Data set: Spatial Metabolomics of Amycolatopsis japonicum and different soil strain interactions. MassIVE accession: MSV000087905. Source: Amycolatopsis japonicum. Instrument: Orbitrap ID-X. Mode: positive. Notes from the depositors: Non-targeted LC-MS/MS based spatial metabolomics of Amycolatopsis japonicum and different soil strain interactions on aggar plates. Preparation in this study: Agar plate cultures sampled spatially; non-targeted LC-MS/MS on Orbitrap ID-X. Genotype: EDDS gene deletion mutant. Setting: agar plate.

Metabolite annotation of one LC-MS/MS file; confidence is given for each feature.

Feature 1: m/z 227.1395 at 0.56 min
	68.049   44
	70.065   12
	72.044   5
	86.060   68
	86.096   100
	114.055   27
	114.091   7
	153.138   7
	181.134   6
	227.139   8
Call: Level 3: C11H18N2O3 | [M+H]+ | cyclo(L-Leu-L-4-Hyp) or isomer | OC1CC2C(=O)NC(CC(C)C)C(=O)N2C1. (Organic acids and derivatives > Carboxylic acids and derivatives).
Peak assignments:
- 68.049 C4H6N+
- 70.065 C4H8N+
- 72.044 C3H6NO+
- 86.060 C4H8NO+
- 86.096 C5H12N+
- 114.055 C5H8NO2+
- 114.091 C6H12NO+
- 153.138 C9H17N2+ loss of C2H2O3
- 181.134 C10H17N2O+ loss of CH2O2
- 227.139 precursor

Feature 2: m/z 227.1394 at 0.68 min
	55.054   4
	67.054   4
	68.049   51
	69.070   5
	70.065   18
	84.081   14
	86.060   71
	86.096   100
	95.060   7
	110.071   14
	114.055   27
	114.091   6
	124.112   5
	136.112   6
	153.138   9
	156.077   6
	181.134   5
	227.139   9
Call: Level 3: C11H18N2O3 | [M+H]+ | cyclo(L-Leu-L-4-Hyp) or isomer | CC(C)CC1NC(=O)C2CC(O)CN2C1=O.
Peak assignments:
- 67.054 C5H7+
- 68.049 C4H6N+
- 69.070 C5H9+
- 70.065 C4H8N+
- 86.060 C4H8NO+
- 86.096 C5H12N+
- 114.055 C5H8NO2+
- 114.091 C6H12NO+
- 124.112 C8H14N+
- 136.112 C9H14N+ loss of C2H5NO3
- 153.138 C9H17N2+ loss of C2H2O3
- 181.134 C10H17N2O+ loss of CH2O2
- 227.139 precursor

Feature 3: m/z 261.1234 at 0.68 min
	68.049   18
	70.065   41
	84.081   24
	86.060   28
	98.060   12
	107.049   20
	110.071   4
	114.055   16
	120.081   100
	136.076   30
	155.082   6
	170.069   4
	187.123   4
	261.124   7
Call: Composition C14H17N2O3+; not identified further. Class: Carboxylic acids and derivatives.
Peak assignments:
- 68.049 C4H6N+
- 70.065 C4H8N+
- 84.081 C5H10N+
- 86.060 C4H8NO+
- 98.060 C5H8NO+
- 107.049 C7H7O+
- 114.055 C5H8NO2+
- 120.081 C8H10N+
- 136.076 C8H10NO+
- 155.082 C7H11N2O2+
- 187.123 C12H15N2+ loss of C2H2O3
- 261.124 precursor

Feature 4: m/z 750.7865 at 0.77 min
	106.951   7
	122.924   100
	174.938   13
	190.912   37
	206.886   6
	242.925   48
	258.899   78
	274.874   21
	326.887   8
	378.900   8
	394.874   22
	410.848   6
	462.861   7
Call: Unassigned.

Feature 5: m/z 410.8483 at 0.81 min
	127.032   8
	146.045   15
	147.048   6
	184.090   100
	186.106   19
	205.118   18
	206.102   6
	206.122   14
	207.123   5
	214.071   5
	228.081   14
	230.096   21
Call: Unknown.

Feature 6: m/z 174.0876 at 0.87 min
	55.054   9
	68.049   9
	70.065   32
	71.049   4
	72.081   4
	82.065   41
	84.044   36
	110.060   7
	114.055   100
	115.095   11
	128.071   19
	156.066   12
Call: Composition C6H12N3O3+; not identified further.
Possible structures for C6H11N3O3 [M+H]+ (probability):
- 2-oxoarginine, N=C(N)NCCCC(=O)C(=O)O (0.41)
- 5-(hydrazinylmethylideneamino)-2-oxopentanoic acid, NN=CNCCCC(=O)C(=O)O (0.04)
- not listed (0.55)
Peak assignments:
- 55.054 C4H7+
- 68.049 C4H6N+
- 70.065 C4H8N+
- 71.049 C4H7O+
- 72.081 C4H10N+
- 82.065 C5H8N+ loss of CH4N2O3
- 84.044 C4H6NO+ loss of C2H6N2O2
- 114.055 C5H8NO2+ loss of CH4N2O

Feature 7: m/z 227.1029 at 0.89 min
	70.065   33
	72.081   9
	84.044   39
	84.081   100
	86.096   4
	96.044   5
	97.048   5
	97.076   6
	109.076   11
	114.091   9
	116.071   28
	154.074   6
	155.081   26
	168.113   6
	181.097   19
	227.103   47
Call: Ion C10H15N2O4+, likely [M+H]+ of C10H14N2O4; structure open. Class: Carboxylic acids and derivatives.
Peak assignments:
- 70.065 C4H8N+
- 72.081 C4H10N+
- 84.044 C4H6NO+
- 84.081 C5H10N+
- 86.096 C5H12N+
- 96.044 C5H6NO+
- 97.076 C5H9N2+
- 109.076 C6H9N2+
- 114.091 C6H12NO+
- 116.071 C5H10NO2+
- 155.081 C7H11N2O2+ loss of C3H4O2
- 181.097 C9H13N2O2+ loss of CH2O2
- 227.103 precursor

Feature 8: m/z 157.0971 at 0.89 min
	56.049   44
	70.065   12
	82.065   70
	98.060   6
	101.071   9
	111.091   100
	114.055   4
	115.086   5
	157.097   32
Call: Composition C7H13N2O2+; not identified further. Class: Carboxylic acids and derivatives. Possibly formed in the source.
Peak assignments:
- 56.049 C3H6N+
- 70.065 C4H8N+ loss of C3H5NO2
- 82.065 C5H8N+ loss of C2H5NO2
- 98.060 C5H8NO+ loss of C2H5NO
- 101.071 C4H9N2O+ loss of C3H4O
- 111.091 C6H11N2+ loss of CH2O2
- 114.055 C5H8NO2+ loss of C2H5N
- 115.086 C5H11N2O+ loss of C2H2O
- 157.097 precursor

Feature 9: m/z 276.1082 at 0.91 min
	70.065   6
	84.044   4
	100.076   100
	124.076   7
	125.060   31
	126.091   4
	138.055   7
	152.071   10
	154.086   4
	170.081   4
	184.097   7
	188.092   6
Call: Composition C11H18NO7+; not identified further.
Peak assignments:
- 70.065 C4H8N+
- 84.044 C4H6NO+
- 100.076 C5H10NO+
- 124.076 C7H10NO+
- 125.060 C7H9O2+
- 126.091 C7H12NO+
- 138.055 C7H8NO2+
- 152.071 C8H10NO2+
- 154.086 C8H12NO2+
- 170.081 C8H12NO3+
- 184.097 C9H14NO3+ loss of C2H4O4
- 188.092 C8H14NO4+ loss of C3H4O3

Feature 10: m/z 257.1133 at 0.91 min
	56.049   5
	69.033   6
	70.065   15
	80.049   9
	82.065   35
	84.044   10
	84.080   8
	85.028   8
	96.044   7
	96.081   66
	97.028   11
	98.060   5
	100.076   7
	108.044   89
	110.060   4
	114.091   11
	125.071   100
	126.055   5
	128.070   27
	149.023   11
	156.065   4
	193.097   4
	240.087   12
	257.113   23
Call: Composition C11H17N2O5+; not identified further.
Possible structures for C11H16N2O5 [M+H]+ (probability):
- 1-(beta-Ribofuranosyl)-1,4-dihydronicotinamide, NC(=O)C1=CN(C2OC(CO)C(O)C2O)C=CC1 (0.52)
- not listed (0.48)
Peak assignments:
- 56.049 C3H6N+
- 69.033 C4H5O+
- 70.065 C4H8N+
- 80.049 C5H6N+
- 82.065 C5H8N+
- 84.044 C4H6NO+
- 84.080 C5H10N+
- 85.028 C4H5O2+
- 96.044 C5H6NO+
- 96.081 C6H10N+
- 97.028 C5H5O2+
- 98.060 C5H8NO+
- 100.076 C5H10NO+
- 108.044 C6H6NO+
- 110.060 C6H8NO+
- 114.091 C6H12NO+
- 125.071 C6H9N2O+
- 126.055 C6H8NO2+
- 128.070 C6H10NO2+
- 149.023 C8H5O3+
- 156.065 C7H10NO3+
- 193.097 C10H13N2O2+ loss of CH2O2 + H2O
- 240.087 C11H14NO5+ loss of NH3
- 257.113 precursor

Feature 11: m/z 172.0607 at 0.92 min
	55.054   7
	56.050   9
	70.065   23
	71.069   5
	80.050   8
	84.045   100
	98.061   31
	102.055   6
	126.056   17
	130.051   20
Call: Composition C7H10NO4+; not identified further.
Peak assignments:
- 55.054 C4H7+
- 56.050 C3H6N+
- 70.065 C4H8N+
- 80.050 C5H6N+ loss of C2H4O4
- 84.045 C4H6NO+ loss of C3H4O3
- 98.061 C5H8NO+ loss of C2H2O3
- 102.055 C4H8NO2+ loss of C3H2O2
- 126.056 C6H8NO2+ loss of CH2O2
- 130.051 C5H8NO3+ loss of C2H2O

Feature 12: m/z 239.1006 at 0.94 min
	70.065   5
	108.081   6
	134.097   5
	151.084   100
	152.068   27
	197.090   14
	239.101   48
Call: Best structure, with high confidence: 2,5-Bis(acetylamino)pentanoic acid, CC(=O)NCCCC(NC(C)=O)C(=O)O (C9H16N2O4, [M+Na]+). Class: Carboxylic acids and derivatives.
Possible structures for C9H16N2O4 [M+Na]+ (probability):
- 2,5-Bis(acetylamino)pentanoic acid, CC(=O)NCCCC(NC(C)=O)C(=O)O (0.92)
- not listed (0.08)
Peak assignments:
- 70.065 C4H8N+
- 108.081 C7H10N+
- 151.084 C6H12N2NaO+ loss of C3H4O3
- 152.068 C6H11NNaO2+ loss of C3H5NO2
- 197.090 C7H14N2NaO3+ loss of C2H2O
- 239.101 precursor

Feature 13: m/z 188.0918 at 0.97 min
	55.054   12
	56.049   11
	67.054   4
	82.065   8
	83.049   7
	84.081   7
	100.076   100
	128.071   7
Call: Composition C8H14NO4+; not identified further.
Peak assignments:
- 55.054 C4H7+
- 56.049 C3H6N+
- 67.054 C5H7+
- 82.065 C5H8N+
- 83.049 C5H7O+
- 84.081 C5H10N+
- 100.076 C5H10NO+ loss of C3H4O3
- 128.071 C6H10NO2+ loss of C2H4O2

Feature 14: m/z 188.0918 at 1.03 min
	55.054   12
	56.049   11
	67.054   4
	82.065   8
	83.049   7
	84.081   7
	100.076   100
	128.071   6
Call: Composition C8H14NO4+; not identified further. Class: Carboxylic acids and derivatives.
Peak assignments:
- 55.054 C4H7+
- 56.049 C3H6N+
- 67.054 C5H7+
- 82.065 C5H8N+
- 83.049 C5H7O+
- 84.081 C5H10N+
- 100.076 C5H10NO+ loss of C3H4O3
- 128.071 C6H10NO2+ loss of C2H4O2

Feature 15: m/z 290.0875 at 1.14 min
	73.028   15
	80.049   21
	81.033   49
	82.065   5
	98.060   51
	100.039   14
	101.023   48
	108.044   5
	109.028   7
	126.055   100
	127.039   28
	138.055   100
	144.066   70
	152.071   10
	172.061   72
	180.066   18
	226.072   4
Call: Composition C11H16NO8+; not identified further. Class: Carboxylic acids and derivatives.
Peak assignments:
- 73.028 C3H5O2+
- 80.049 C5H6N+
- 81.033 C5H5O+
- 82.065 C5H8N+
- 98.060 C5H8NO+
- 100.039 C4H6NO2+
- 101.023 C4H5O3+
- 108.044 C6H6NO+
- 109.028 C6H5O2+
- 126.055 C6H8NO2+
- 127.039 C6H7O3+
- 138.055 C7H8NO2+
- 144.066 C6H10NO3+
- 152.071 C8H10NO2+
- 172.061 C7H10NO4+
- 180.066 C9H10NO3+
- 226.072 C10H12NO5+ loss of CH2O2 + H2O

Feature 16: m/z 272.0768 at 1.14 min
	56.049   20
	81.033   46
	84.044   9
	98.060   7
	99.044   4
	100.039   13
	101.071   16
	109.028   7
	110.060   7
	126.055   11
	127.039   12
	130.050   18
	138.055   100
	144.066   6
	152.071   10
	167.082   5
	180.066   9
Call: Composition C11H14NO7+; not identified further. Class: Carboxylic acids and derivatives.
Peak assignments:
- 56.049 C3H6N+
- 81.033 C5H5O+
- 84.044 C4H6NO+
- 98.060 C5H8NO+
- 99.044 C5H7O2+
- 100.039 C4H6NO2+
- 109.028 C6H5O2+
- 110.060 C6H8NO+
- 126.055 C6H8NO2+
- 127.039 C6H7O3+
- 130.050 C5H8NO3+
- 138.055 C7H8NO2+
- 144.066 C6H10NO3+
- 152.071 C8H10NO2+
- 180.066 C9H10NO3+ loss of C2H4O4

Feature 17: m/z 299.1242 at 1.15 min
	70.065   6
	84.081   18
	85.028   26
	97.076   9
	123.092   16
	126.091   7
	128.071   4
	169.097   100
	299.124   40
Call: Composition C13H19N2O6+; not identified further. Class: Carboxylic acids and derivatives.
Peak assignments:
- 70.065 C4H8N+
- 84.081 C5H10N+
- 85.028 C4H5O2+
- 97.076 C5H9N2+
- 123.092 C7H11N2+
- 126.091 C7H12NO+
- 128.071 C6H10NO2+
- 169.097 C8H13N2O2+
- 299.124 precursor

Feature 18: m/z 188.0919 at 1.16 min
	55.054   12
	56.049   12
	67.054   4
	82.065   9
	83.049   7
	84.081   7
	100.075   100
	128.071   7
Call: Composition C8H14NO4+; not identified further. Class: Carboxylic acids and derivatives.
Peak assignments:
- 55.054 C4H7+
- 56.049 C3H6N+
- 67.054 C5H7+
- 82.065 C5H8N+
- 83.049 C5H7O+
- 84.081 C5H10N+
- 100.075 C5H10NO+ loss of C3H4O3
- 128.071 C6H10NO2+ loss of C2H4O2
